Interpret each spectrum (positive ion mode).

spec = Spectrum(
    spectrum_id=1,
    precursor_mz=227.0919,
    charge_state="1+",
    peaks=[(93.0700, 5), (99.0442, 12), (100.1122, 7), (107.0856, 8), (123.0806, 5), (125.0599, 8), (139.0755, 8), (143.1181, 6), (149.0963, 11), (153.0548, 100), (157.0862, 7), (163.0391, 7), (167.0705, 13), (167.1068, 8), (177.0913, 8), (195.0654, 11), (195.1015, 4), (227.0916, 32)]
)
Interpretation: Fragment formulas: 167.0705 C9H11O3+, 153.0548 C8H9O3+, 149.0963 C10H13O+, 99.0442 C5H7O2+. C11H15O5+; most likely C11H14O5 as [M+H]+. No structure assigned. RT 5.2 min.

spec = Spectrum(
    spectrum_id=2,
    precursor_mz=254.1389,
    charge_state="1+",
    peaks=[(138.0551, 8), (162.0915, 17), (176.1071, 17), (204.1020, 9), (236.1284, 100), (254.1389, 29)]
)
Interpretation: Peaks explained: 236.1284 C13H18NO3+, 176.1071 C11H14NO+, 162.0915 C10H12NO+. C13H20NO4+; most likely C13H19NO4 as [M+H]+. No structure assigned. RT 5.2 min.

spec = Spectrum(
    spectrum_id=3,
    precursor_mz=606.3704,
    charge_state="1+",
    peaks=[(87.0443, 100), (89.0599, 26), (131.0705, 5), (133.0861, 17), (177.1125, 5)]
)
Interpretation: Fragment formulas: 133.0861 C6H13O3+, 89.0599 C4H9O2+, 87.0443 C4H7O2+. C26H56NO14+; most likely C26H52O14 as [M+NH4]+. No structure assigned. RT 5.2 min.
Chance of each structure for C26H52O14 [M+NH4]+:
  CC(=O)OCCOCCOCCOCCOCCOCCOCCOCCOCCOCCOCCOCCO (in silico), p=0.23
  other, p=0.77

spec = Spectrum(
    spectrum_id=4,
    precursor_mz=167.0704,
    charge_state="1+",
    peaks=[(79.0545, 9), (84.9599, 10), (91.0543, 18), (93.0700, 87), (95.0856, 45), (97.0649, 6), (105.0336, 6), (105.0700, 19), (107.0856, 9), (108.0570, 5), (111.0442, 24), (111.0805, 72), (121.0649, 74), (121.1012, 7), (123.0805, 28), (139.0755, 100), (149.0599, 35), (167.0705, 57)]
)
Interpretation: Fragment formulas: 139.0755 C8H11O2+, 121.0649 C8H9O+, 111.0805 C7H11O+, 93.0700 C7H9+. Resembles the [M+H-H2O]+ spectrum of Caffeic acid (O=C(O)C=Cc1ccc(O)c(O)c1, m/z 163.0390); the precursor differs by +H4. That gives C9H11O3+. The scaffold is a hypothesis. RT 5.2 min.

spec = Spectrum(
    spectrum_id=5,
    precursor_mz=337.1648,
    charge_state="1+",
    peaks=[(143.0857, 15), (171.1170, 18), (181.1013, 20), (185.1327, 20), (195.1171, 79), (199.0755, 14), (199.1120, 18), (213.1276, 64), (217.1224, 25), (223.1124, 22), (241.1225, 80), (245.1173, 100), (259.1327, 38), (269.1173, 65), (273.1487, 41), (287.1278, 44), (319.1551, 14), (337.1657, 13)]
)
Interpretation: Fragment formulas: 269.1173 C17H17O3+, 245.1173 C15H17O3+, 241.1225 C16H17O2+, 195.1171 C15H15+. C18H25O6+; most likely C18H24O6 as [M+H]+. No structure assigned. RT 5.2 min.

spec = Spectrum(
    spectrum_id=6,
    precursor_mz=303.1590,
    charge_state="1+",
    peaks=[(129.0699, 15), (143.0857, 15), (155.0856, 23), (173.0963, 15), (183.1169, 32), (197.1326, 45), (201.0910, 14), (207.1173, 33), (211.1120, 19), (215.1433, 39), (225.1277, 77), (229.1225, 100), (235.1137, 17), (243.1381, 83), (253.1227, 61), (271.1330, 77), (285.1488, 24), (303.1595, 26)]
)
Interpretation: Ion formula C18H23O4+; adduct and structure open. RT 5.2 min.

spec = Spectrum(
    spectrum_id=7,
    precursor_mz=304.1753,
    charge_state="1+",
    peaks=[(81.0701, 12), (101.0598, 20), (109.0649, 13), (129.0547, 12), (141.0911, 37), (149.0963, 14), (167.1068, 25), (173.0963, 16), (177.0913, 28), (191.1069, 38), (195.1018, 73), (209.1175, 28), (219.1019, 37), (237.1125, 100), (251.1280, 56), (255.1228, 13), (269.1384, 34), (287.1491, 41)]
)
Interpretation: C14H26NO6+; most likely C14H22O6 as [M+NH4]+. No structure assigned. RT 5.2 min.

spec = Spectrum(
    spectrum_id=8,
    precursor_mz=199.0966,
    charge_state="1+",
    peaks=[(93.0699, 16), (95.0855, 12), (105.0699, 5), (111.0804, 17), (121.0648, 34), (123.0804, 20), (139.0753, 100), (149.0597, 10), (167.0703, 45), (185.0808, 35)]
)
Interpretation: Fragment formulas: 185.0808 C9H13O4+, 167.0703 C9H11O3+, 139.0753 C8H11O2+. Ion formula C10H15O4+; adduct and structure open. RT 5.2 min.

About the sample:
Source given for the study: environmental samples
Acquired on: Q Exactive
This injection: setting: coral reef, Moorea; extract: solid-phase extraction (PPL); material: reef seawater dissolved organic matter (PPL extract)
Data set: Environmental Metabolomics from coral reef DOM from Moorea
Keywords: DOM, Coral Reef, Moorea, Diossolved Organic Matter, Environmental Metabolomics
